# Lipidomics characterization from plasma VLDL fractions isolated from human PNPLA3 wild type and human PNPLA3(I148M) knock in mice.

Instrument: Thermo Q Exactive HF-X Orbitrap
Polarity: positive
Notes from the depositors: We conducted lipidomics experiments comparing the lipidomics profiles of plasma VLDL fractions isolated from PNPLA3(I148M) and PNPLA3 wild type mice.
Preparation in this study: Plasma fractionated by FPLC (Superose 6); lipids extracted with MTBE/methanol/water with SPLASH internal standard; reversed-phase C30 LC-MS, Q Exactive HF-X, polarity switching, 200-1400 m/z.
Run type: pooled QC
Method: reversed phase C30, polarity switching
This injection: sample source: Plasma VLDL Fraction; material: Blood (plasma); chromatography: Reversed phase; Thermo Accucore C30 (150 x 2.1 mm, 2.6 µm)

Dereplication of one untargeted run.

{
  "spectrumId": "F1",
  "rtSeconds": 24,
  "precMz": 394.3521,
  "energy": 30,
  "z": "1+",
  "peak_list": [[89.0600,100],[133.0858,37],[133.9407,13],[168.0512,14],[177.1120,14],[190.1210,15],[195.1227,34,"C8H19O5+ (C13H29N lost)"]]
}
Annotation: C21H48NO5+; most likely C21H44O5 as [M+NH4]+. No structure assigned. Class: Organooxygen compounds. (p = 0.94).
Possible structures for C21H44O5 [M+NH4]+ (probability): 0.09 2-[2-[2-(2-tridecoxyethoxy)ethoxy]ethoxy]ethanol, CCCCCCCCCCCCCOCCOCCOCCOCCO; 0.06 2-[2-[2-(2-tridecan-7-yloxyethoxy)ethoxy]ethoxy]ethanol, CCCCCCC(CCCCCC)OCCOCCOCCOCCO; 0.04 CCCCCCCCCCCC(C)OCCOCCOCCOCCO (in silico); 0.81 something else

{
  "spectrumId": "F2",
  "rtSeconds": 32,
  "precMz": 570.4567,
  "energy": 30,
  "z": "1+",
  "peak_list": [[89.0600,100,"C4H9O2+"],[133.0857,61,"C6H13O3+"],[153.9029,4],[154.1672,4],[177.1117,14,"C8H17O4+"],[244.0820,5]]
}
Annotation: C29H64NO9+; most likely C29H60O9 as [M+NH4]+. No structure assigned. (p = 0.94).
Possible structures for C29H60O9 [M+NH4]+ (probability): 0.26 CCCCCCCCCCCC(C)OCCOCCOCCOCCOCCOCCOCCOCCO; 0.14 CCCCCCCCCCCCCOCCOCCOCCOCCOCCOCCOCCOCCO; 0.04 CCCCCCCCCCC(CC)OCCOCCOCCOCCOCCOCCOCCOCCO (in silico); 0.03 CCCCCCC(CCCCCC)OCCOCCOCCOCCOCCOCCOCCOCCO (in silico); 0.53 something else

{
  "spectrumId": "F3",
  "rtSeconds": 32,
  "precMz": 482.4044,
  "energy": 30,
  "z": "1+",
  "peak_list": [[52.0796,4],[72.9325,5],[89.0600,100],[133.0857,71],[173.8747,5],[177.1122,9],[210.0643,61],[210.0770,20],[236.7758,5],[283.1751,7,"C12H27O7+ (C13H29N lost)"]]
}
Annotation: C25H56NO7+; most likely C25H52O7 as [M+NH4]+. No structure assigned. Class: Organooxygen compounds. (p = 0.93).
Possible structures for C25H52O7 [M+NH4]+ (probability): 0.30 CCCCCCCCCCCCCOCCOCCOCCOCCOCCOCCO; 0.04 CCCCCCCCCCCC(C)OCCOCCOCCOCCOCCOCCO (in silico); 0.03 CC(C)CCCCCCCCCCOCCOCCOCCOCCOCCOCCO; 0.63 something else

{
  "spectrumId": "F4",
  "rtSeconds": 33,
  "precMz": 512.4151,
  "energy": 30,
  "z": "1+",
  "peak_list": [[88.9312,10],[89.0600,100,"C4H9O2+"],[95.0734,8],[133.0858,83,"C6H13O3+"],[165.9646,8],[177.1119,20,"C8H17O4+"],[261.1200,9],[423.1439,9],[448.9669,11]]
}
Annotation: C26H58NO8+; most likely C26H54O8 as [M+NH4]+. No structure assigned. Class: Organooxygen compounds. (p = 0.92).
Possible structures for C26H54O8 [M+NH4]+ (probability): 0.30 Dodecylheptaglycol, CCCCCCCCCCCCOCCOCCOCCOCCOCCOCCOCCO; 0.05 CCCCCCCCCCC(C)OCCOCCOCCOCCOCCOCCOCCO (in silico); 0.65 something else

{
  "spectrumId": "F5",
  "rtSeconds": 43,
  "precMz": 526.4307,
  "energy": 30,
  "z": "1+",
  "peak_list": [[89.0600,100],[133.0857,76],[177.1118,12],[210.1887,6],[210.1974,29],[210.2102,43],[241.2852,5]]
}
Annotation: C27H60NO8+; most likely C27H56O8 as [M+NH4]+. No structure assigned. Class: Organooxygen compounds. (p = 0.91).
Possible structures for C27H56O8 [M+NH4]+ (probability): 0.19 CCCCCCCCCCCCCOCCOCCOCCOCCOCCOCCOCCO; 0.10 CCCCCCCCCCCC(C)OCCOCCOCCOCCOCCOCCOCCO (in silico); 0.71 something else

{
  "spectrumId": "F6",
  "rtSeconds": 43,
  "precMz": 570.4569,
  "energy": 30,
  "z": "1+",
  "peak_list": [[89.0600,100,"C4H9O2+"],[99.0019,4],[133.0857,68,"C6H13O3+"],[152.1314,4],[164.0087,5],[177.1116,13,"C8H17O4+"],[234.8685,4]]
}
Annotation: C29H64NO9+; most likely C29H60O9 as [M+NH4]+. No structure assigned. (p = 0.94).
Possible structures for C29H60O9 [M+NH4]+ (probability): 0.26 CCCCCCCCCCCC(C)OCCOCCOCCOCCOCCOCCOCCOCCO; 0.14 CCCCCCCCCCCCCOCCOCCOCCOCCOCCOCCOCCOCCO; 0.04 CCCCCCCCCCC(CC)OCCOCCOCCOCCOCCOCCOCCOCCO (in silico); 0.03 CCCCCCC(CCCCCC)OCCOCCOCCOCCOCCOCCOCCOCCO (in silico); 0.53 something else

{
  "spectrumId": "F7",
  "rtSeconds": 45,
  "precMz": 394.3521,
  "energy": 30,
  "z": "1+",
  "peak_list": [[70.0923,16],[89.0601,100],[127.1663,19],[133.0856,58],[161.9108,18],[195.1224,36,"C8H19O5+ (C13H29N lost)"],[296.8867,15],[325.0734,15]]
}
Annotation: C21H48NO5+; most likely C21H44O5 as [M+NH4]+. No structure assigned. Class: Organooxygen compounds. (p = 0.92).
Possible structures for C21H44O5 [M+NH4]+ (probability): 0.08 2-[2-[2-(2-tridecoxyethoxy)ethoxy]ethoxy]ethanol, CCCCCCCCCCCCCOCCOCCOCCOCCO; 0.06 2-[2-[2-(2-tridecan-7-yloxyethoxy)ethoxy]ethoxy]ethanol, CCCCCCC(CCCCCC)OCCOCCOCCOCCO; 0.04 CCCCCCCCCCCC(C)OCCOCCOCCOCCO (in silico); 0.82 something else

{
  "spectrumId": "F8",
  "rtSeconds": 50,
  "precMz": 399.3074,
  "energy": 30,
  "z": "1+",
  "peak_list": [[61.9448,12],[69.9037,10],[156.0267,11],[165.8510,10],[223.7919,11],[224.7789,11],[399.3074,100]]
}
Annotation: No confident match or formula.

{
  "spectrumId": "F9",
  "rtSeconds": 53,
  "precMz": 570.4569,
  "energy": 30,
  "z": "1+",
  "peak_list": [[59.9822,3],[88.0872,3],[89.0600,100,"C4H9O2+"],[123.8664,3],[131.1276,3],[133.0858,63,"C6H13O3+"],[177.1121,12,"C8H17O4+"],[228.8777,3],[321.8532,3],[339.7175,4],[467.2030,5],[540.2744,3]]
}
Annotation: C29H64NO9+; most likely C29H60O9 as [M+NH4]+. No structure assigned. Class: Organooxygen compounds. (p = 0.93).
Possible structures for C29H60O9 [M+NH4]+ (probability): 0.26 CCCCCCCCCCCC(C)OCCOCCOCCOCCOCCOCCOCCOCCO; 0.14 CCCCCCCCCCCCCOCCOCCOCCOCCOCCOCCOCCOCCO; 0.04 CCCCCCCCCCC(CC)OCCOCCOCCOCCOCCOCCOCCOCCO (in silico); 0.03 CCCCCCC(CCCCCC)OCCOCCOCCOCCOCCOCCOCCOCCO (in silico); 0.53 something else

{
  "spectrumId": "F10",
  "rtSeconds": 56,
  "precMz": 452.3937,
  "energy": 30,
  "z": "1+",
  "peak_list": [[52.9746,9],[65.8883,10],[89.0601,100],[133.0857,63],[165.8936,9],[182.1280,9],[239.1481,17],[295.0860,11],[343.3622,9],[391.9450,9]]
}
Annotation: C24H54NO6+; most likely C24H50O6 as [M+NH4]+. No structure assigned. (p = 0.94).
Possible structures for C24H50O6 [M+NH4]+ (probability): 0.30 CCCCCCCCCCCCCCOCCOCCOCCOCCOCCO; 0.06 CCCCCCCCCCCCC(C)OCCOCCOCCOCCOCCO (in silico); 0.03 CCCCCCCCCCCC(CC)OCCOCCOCCOCCOCCO (in silico); 0.61 something else

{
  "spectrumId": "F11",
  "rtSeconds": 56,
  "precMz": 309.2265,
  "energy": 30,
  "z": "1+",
  "peak_list": [[57.0341,5,"C3H5O+"],[59.0497,100,"C3H7O+"],[99.0807,3],[117.0912,11,"C6H13O2+ (C9H20O4 lost)"],[161.8914,3],[166.9030,2],[198.0674,3]]
}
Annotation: C15H33O6+; most likely C15H32O6 as [M+H]+. No structure assigned. Class: Organooxygen compounds. (p = 1.00).
Possible structures for C15H32O6 [M+H]+ (probability): 0.28 PPG (5), CC(O)COC(C)COC(C)COC(C)COC(C)CO; 0.08 CC(O)COCC(C)OC(C)COCC(C)OC(C)CO; 0.04 CC(O)COC(C)COCC(C)OCC(C)OCC(C)O; 0.03 OCCCOCCCOCCCOCCCOCCCO; 0.57 something else

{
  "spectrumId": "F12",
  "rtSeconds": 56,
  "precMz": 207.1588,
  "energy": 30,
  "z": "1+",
  "peak_list": [[57.0342,5,"C3H5O+ (C7H18O3 lost)"],[57.0705,3],[57.9650,2],[59.0497,48,"C3H7O+ (C7H16O3 lost)"],[61.9486,2],[73.0653,100,"C4H9O+ (C6H14O3 lost)"],[80.9483,7],[87.0446,2],[89.0600,11,"C4H9O2+ (C6H14O2 lost)"],[91.1020,2],[104.9515,2],[109.1067,2],[117.0912,2],[121.1258,2],[131.1064,5,"C7H15O2+ (C3H8O2 lost)"],[187.0175,3]]
}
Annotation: C10H23O4+; most likely C10H22O4 as [M+H]+. No structure assigned. Class: Organooxygen compounds. (p = 0.97).
Possible structures for C10H22O4 [M+H]+ (probability): 0.23 COCC(C)OCC(C)OCC(C)O; 0.05 3-[3-(3-methoxypropoxy)propoxy]propan-1-ol, COCCCOCCCOCCCO; 0.03 1-[1-(2-methoxypropoxy)propan-2-yloxy]propan-2-ol, COC(C)COCC(C)OCC(C)O; 0.69 something else
